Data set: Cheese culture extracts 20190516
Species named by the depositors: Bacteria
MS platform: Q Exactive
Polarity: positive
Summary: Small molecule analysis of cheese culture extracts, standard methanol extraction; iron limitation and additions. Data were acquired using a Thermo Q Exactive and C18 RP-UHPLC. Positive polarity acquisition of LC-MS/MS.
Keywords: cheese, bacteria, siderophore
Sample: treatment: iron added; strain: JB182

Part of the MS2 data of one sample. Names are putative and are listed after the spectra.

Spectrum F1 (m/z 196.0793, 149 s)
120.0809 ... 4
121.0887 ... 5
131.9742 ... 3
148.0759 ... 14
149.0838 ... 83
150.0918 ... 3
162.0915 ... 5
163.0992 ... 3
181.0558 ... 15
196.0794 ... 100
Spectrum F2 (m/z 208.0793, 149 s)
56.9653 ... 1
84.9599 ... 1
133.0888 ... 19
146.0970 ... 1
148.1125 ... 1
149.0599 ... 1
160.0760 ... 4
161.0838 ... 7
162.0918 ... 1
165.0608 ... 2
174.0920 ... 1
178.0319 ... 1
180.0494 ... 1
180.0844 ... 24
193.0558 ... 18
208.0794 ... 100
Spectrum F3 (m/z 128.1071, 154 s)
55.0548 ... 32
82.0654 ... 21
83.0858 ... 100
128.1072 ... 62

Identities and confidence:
F1 (196.0793): Composition C10H14NOS+; not identified further.
Fragment ions: m/z 120.0809 C8H10N+ loss of C2H4OS | m/z 148.0759 C9H10NO+ loss of CH4S | m/z 149.0838 C9H11NO+• | m/z 162.0915 C10H12NO+ loss of H2S | m/z 181.0558 C9H11NOS+• | m/z 196.0794 precursor
F2 (208.0793): Composition C11H14NOS+; not identified further. (p = 0.95).
Fragment ions: m/z 148.1125 C10H14N+ loss of COS | m/z 160.0760 C10H10NO+ loss of CH4S | m/z 161.0838 C10H11NO+• | m/z 178.0319 C9H8NOS+ loss of C2H6 | m/z 180.0844 C10H14NS+ loss of CO | m/z 193.0558 C10H11NOS+• | m/z 208.0794 precursor
F3 (128.1071): Composition C7H14NO+; not identified further. (p = 1.00).
Fragment ions: m/z 55.0548 C4H7+ loss of C3H7NO | m/z 82.0654 C5H8N+ loss of C2H6O | m/z 83.0858 C6H11+ loss of CH3NO | m/z 128.1072 precursor
Chance of each structure for C7H13NO [M+H]+: N-Cyclohexylformamide, O=CNC1CCCCC1: 0.41 | not listed: 0.59
